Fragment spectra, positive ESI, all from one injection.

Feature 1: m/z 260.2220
picco 260.2218: 100.00 C14H30NO3+ (precursor), picco 104.0705: 38.89 C4H10NO2+, picco 58.0653: 13.82 C3H8N+, picco 83.0854: 6.34 C6H11+, picco 97.1012: 3.68 C7H13+, picco 101.0597: 3.61 C5H9O2+, picco 69.0699: 3.57 C5H9+, picco 55.0545: 3.26 C4H7+, picco 243.1017: 1.36, picco 198.1484: 1.31, picco 95.0854: 1.27, picco 57.0702: 1.26, picco 171.1379: 1.23
Ion formula C14H30NO3+; adduct and structure open. Class: Carboxylic acids and derivatives. Confidence 0.99. Eluted at 4.2 min.

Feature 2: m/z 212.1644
picco 212.1643: 100.00 C12H22NO2+ (precursor), picco 166.1589: 55.86 C11H20N+ (CH2O2 lost), picco 149.1324: 39.50 C11H17+ (CH5NO2 lost), picco 149.0596: 25.81, picco 107.0854: 25.07 C8H11+, picco 83.0854: 24.87 C6H11+, picco 69.0699: 18.65 C5H9+, picco 81.0698: 18.33 C6H9+, picco 93.0698: 17.21 C7H9+, picco 167.1429: 16.32 C11H19O+ (CH3NO lost), picco 105.0334: 14.81 C7H5O+, picco 95.0854: 14.09 C7H11+, picco 184.1694: 12.44 C11H22NO+ (CO lost), picco 109.1011: 11.42 C8H13+, picco 135.1167: 10.93 C10H15+ (C2H7NO2 lost), picco 121.1011: 10.64 C9H13+ (C3H9NO2 lost), picco 150.0629: 10.55, picco 71.0491: 9.44 C4H7O+, picco 67.0543: 9.36 C5H7+, picco 97.0647: 9.03 C6H9O+, picco 111.0803: 8.75 C7H11O+, picco 153.0909: 7.53 C9H13O2+ (C3H9N lost), picco 99.0441: 7.45 C5H7O2+, picco 133.1011: 6.73 C10H13+ (C2H9NO2 lost), picco 159.1168: 6.54 C12H15+ (2 H2O + NH3 lost), picco 175.1480: 6.37, picco 57.0701: 6.01 C4H9+, picco 193.1586: 5.83
Ion formula C12H22NO2+; adduct and structure open. Confidence 1.00. Eluted at 4.2 min.

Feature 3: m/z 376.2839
picco 376.2863: 100.00 C23H38NO3+ (precursor), picco 91.0542: 30.52 C7H7+, picco 284.2217: 16.30 C16H30NO3+ (C7H8 lost), picco 58.0654: 10.92 C3H8N+, picco 270.2424: 5.70 C16H32NO2+, picco 107.0491: 5.52 C7H7O+, picco 268.2267: 4.94 C16H30NO2+, picco 125.0960: 2.94 C8H13O+, picco 84.0808: 2.83 C5H10N+, picco 95.0855: 2.72 C7H11+, picco 95.0491: 2.49 C6H7O+, picco 107.0854: 2.18 C8H11+, picco 245.1371: 2.10, picco 153.0910: 2.05 C9H13O2+, picco 81.0698: 1.98 C6H9+, picco 109.1012: 1.93 C8H13+, picco 71.0492: 1.89 C4H7O+, picco 99.0439: 1.82 C5H7O2+, picco 97.0647: 1.80 C6H9O+, picco 121.1013: 1.80 C9H13+, picco 137.0960: 1.74 C9H13O+, picco 93.0698: 1.70 C7H9+, picco 285.2248: 1.63, picco 111.0804: 1.55 C7H11O+, picco 189.1123: 1.53, picco 92.0575: 1.52, picco 123.0805: 1.47 C8H11O+, picco 127.0752: 1.47 C7H11O2+
Ion formula C23H38NO3+; adduct and structure open. Confidence 0.99. Eluted at 4.2 min.

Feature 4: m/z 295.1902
picco 209.1171: 100.00 C12H17O3+ (C5H10O lost), picco 125.0596: 21.68 C7H9O2+, picco 127.1116: 21.29 C8H15O+, picco 295.1892: 18.35 C17H27O4+ (precursor), picco 277.1797: 15.49 C17H25O3+ (H2O lost), picco 191.1064: 13.51 C12H15O2+, picco 95.0855: 13.31 C7H11+, picco 71.0492: 12.73 C4H7O+, picco 155.1066: 12.10 C9H15O2+, picco 163.1115: 11.99 C11H15O+, picco 121.1011: 9.75 C9H13+, picco 181.1221: 9.73 C11H17O2+, picco 107.0855: 9.20 C8H11+, picco 123.0804: 7.98 C8H11O+, picco 93.0699: 7.86 C7H9+, picco 99.0441: 7.82 C5H7O2+, picco 259.1693: 7.67 C17H23O2+ (2 H2O lost), picco 135.1168: 7.23 C10H15+, picco 69.0335: 7.15 C4H5O+, picco 149.0958: 6.56 C10H13O+, picco 81.0698: 6.48 C6H9+, picco 197.1166: 6.48 C11H17O3+ (C6H10O lost), picco 119.0853: 6.24 C9H11+, picco 277.1442: 6.11, picco 97.0647: 6.08 C6H9O+, picco 125.0961: 6.01 C8H13O+, picco 109.0647: 5.99 C7H9O+, picco 127.0753: 5.94 C7H11O2+
Ion formula C17H27O4+; adduct and structure open. Confidence 1.00. Eluted at 4.2 min.

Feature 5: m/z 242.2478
picco 155.1429: 100.00 C10H19O+ (C5H13N lost), picco 242.2477: 42.53 C15H32NO+ (precursor), picco 88.1120: 11.38 C5H14N+, picco 71.0492: 6.08 C4H7O+, picco 156.1463: 5.81, picco 95.0855: 4.66 C7H11+, picco 113.0960: 3.79, picco 81.0699: 3.58, picco 85.1012: 3.09, picco 85.0647: 3.06
Ion formula C15H32NO+; adduct and structure open. Confidence 0.98. Eluted at 4.2 min.

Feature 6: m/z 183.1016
picco 123.0440: 100.00 C7H7O2+ (C3H8O lost), picco 165.0909: 56.64 C10H13O2+ (H2O lost), picco 95.0491: 52.00 C6H7O+ (C4H8O2 lost), picco 113.9636: 48.22, picco 125.0597: 42.65 C7H9O2+ (C3H6O lost), picco 155.0701: 41.58 C8H11O3+ (C2H4 lost), picco 123.0803: 40.70 C8H11O+ (C2H4O2 lost), picco 131.9742: 32.67, picco 137.0960: 30.66 C9H13O+ (CH2O2 lost), picco 183.1015: 28.74 C10H15O3+ (precursor), picco 159.9690: 24.54, picco 95.0855: 23.65 C7H11+ (C3H4O3 lost), picco 140.0466: 20.89 C7H8O3+•, picco 97.0648: 19.71 C6H9O+ (C4H6O2 lost), picco 93.0699: 19.62 C7H9+ (C3H6O3 lost), picco 99.0440: 19.01 C5H7O2+ (C5H8O lost), picco 100.0756: 15.43, picco 81.0699: 14.77 C6H9+, picco 141.9586: 13.83, picco 147.0803: 12.93 C10H11O+ (2 H2O lost), picco 119.0854: 12.50 C9H11+ (CH2O2 + H2O lost), picco 154.9901: 12.34, picco 72.0808: 11.11, picco 155.1062: 10.32 C9H15O2+ (CO lost), picco 109.1011: 9.27 C8H13+ (C2H2O3 lost), picco 71.0491: 8.53 C4H7O+, picco 72.9371: 8.24, picco 141.0910: 7.35 C8H13O2+ (C2H2O lost)
C10H15O3+; most likely C10H14O3 as [M+H]+. No structure assigned. Confidence 0.90. Eluted at 4.2 min.

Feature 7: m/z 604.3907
picco 89.0596: 100.00 C4H9O2+, picco 133.0858: 53.86 C6H13O3+, picco 87.0440: 34.23 C4H7O2+, picco 177.1120: 14.09 C8H17O4+, picco 131.0703: 7.66 C6H11O3+, picco 73.0284: 6.13 C3H5O2+, picco 175.0964: 5.99 C8H15O4+, picco 130.0863: 3.57, picco 73.0648: 3.53, picco 107.0703: 3.30, picco 117.0910: 3.27, picco 604.3891: 3.18 C27H58NO13+ (precursor)
C27H58NO13+; most likely C27H54O13 as [M+NH4]+. No structure assigned. Confidence 0.96. Eluted at 4.2 min.
Candidates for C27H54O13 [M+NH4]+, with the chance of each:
- CC(C)(C)OC(=O)CCOCCOCCOCCOCCOCCOCCOCCOCCOCCOCCO 29%
- C=CCOCCOCCOCCOCCOCCOCCOCCOCCOCCOCCOCCOCCO 14%
- COC(=O)CCOCCOCCOCCOCCOCCOCCOCCOCCOCCOCCOC(C)C 8%
- not listed 49%

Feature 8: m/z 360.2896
picco 360.2894: 100.00 C23H38NO2+ (precursor), picco 91.0542: 33.62 C7H7+, picco 268.2270: 24.67 C16H30NO2+ (C7H8 lost), picco 58.0654: 11.94 C3H8N+, picco 269.2302: 2.42, picco 92.0575: 1.30, picco 95.0855: 1.10
Ion formula C23H38NO2+; adduct and structure open. Confidence 1.00. Eluted at 4.3 min.

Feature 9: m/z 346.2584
picco 311.2212: 100.00 C18H31O4+ (H2O + NH3 lost), picco 211.1691: 76.17 C13H23O2+, picco 293.2107: 43.38 C18H29O3+ (2 H2O + NH3 lost), picco 193.1587: 38.18, picco 91.0542: 29.86 C7H7+, picco 127.1117: 26.68 C8H15O+, picco 76.0393: 25.88, picco 275.2004: 25.61 C18H27O2+ (H9NO3 lost), picco 155.1067: 24.21 C9H15O2+, picco 125.0960: 22.55 C8H13O+, picco 107.0855: 18.18 C8H11+, picco 123.0803: 15.34 C8H11O+, picco 312.2248: 14.59, picco 189.1272: 14.10 C13H17O+, picco 175.1481: 13.92 C13H19+, picco 95.0854: 13.53 C7H11+, picco 71.0491: 13.45 C4H7O+, picco 109.1012: 13.28 C8H13+, picco 169.1223: 11.81 C10H17O2+, picco 89.0597: 11.65, picco 81.0699: 10.94 C6H9+, picco 151.1116: 10.91 C10H15O+, picco 165.1273: 10.78 C11H17O+, picco 85.0648: 10.71 C5H9O+, picco 141.0907: 10.57 C8H13O2+, picco 254.1750: 10.24, picco 99.0441: 10.23 C5H7O2+, picco 310.2372: 10.22 C18H32NO3+ (2 H2O lost)
Ion formula C18H36NO5+; adduct and structure open. Confidence 0.96. Eluted at 4.3 min.

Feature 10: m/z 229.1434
picco 229.1429: 100.00 C12H21O4+ (precursor), picco 147.1167: 56.64 C11H15+ (CH6O4 lost), picco 165.1273: 32.89 C11H17O+ (CH2O2 + H2O lost), picco 81.0699: 15.41 C6H9+, picco 175.1116: 14.20 C12H15O+ (3 H2O lost), picco 123.1168: 13.53 C9H15+, picco 212.1644: 11.89, picco 193.1223: 9.76 C12H17O2+ (2 H2O lost), picco 157.1011: 9.51 C12H13+ (H8O4 lost), picco 105.0699: 8.40 C8H9+, picco 119.0854: 8.16 C9H11+, picco 121.1012: 7.79 C9H13+, picco 109.1012: 7.32 C8H13+, picco 95.0854: 7.18 C7H11+, picco 67.0543: 6.36 C5H7+, picco 211.1324: 6.24, picco 83.0855: 5.46 C6H11+, picco 91.0542: 5.44 C7H7+, picco 169.0866: 5.31, picco 69.0699: 5.24 C5H9+, picco 107.0854: 5.09 C8H11+, picco 93.0697: 4.42 C7H9+, picco 97.0648: 4.39 C6H9O+, picco 133.1013: 4.31 C10H13+ (C2H8O4 lost), picco 97.1012: 4.09, picco 148.1200: 3.52, picco 184.1694: 3.41, picco 125.0961: 3.32
C12H20O4, [M+H]+: FA 12:2;O2 or an isomer (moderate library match). Eluted at 4.3 min.

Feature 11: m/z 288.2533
picco 288.2531: 100.00 C16H34NO3+ (precursor), picco 202.2164: 12.94 C12H28NO+ (C4H6O2 lost), picco 184.2059: 12.14 C12H26N+, picco 87.0440: 11.27 C4H7O2+, picco 132.1019: 3.88 C6H14NO2+, picco 271.0963: 3.45, picco 58.0654: 2.67 C3H8N+, picco 83.0855: 2.18 C6H11+, picco 113.0596: 1.83 C6H9O2+, picco 114.0913: 1.55 C6H12NO+, picco 69.0699: 1.52 C5H9+, picco 115.0753: 1.18 C6H11O2+, picco 203.2199: 1.17, picco 114.0630: 1.17, picco 97.1012: 0.94 C7H13+, picco 91.0542: 0.93 C7H7+, picco 265.1028: 0.89, picco 185.2095: 0.84, picco 55.0545: 0.79 C4H7+, picco 270.2061: 0.78, picco 125.0960: 0.73 C8H13O+, picco 271.1316: 0.70, picco 129.0910: 0.68 C7H13O2+, picco 100.0393: 0.68 C4H6NO2+, picco 95.0857: 0.67 C7H11+, picco 198.1488: 0.62, picco 237.0719: 0.62, picco 107.0855: 0.59 C8H11+
Ion formula C16H34NO3+; adduct and structure open. Confidence 1.00. Eluted at 4.3 min.

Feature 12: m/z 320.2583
picco 320.2580: 100.00 C20H34NO2+ (precursor), picco 91.0542: 34.50 C7H7+, picco 228.1956: 20.83 C13H26NO2+ (C7H8 lost), picco 58.0654: 10.31 C3H8N+, picco 229.1990: 1.75, picco 92.0574: 1.22
C20H34NO2+; most likely C20H34NO2 as [M]+. No structure assigned. Class: Benzene and substituted derivatives. Confidence 0.94. Eluted at 4.3 min.
Candidates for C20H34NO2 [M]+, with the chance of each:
- C[N+](C)(CCCCCCCCCCC(=O)O)Cc1ccccc1 (in silico) 17%
- not listed 83%

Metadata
Source given for the study: built environment
Mass spectrometer: Q Exactive
Method: C18 positive ESI Q Exactive Plus
Extract: 50% ethanol
Setting: research building
Surface location: water_fountain
Material: plastic surface swab
Data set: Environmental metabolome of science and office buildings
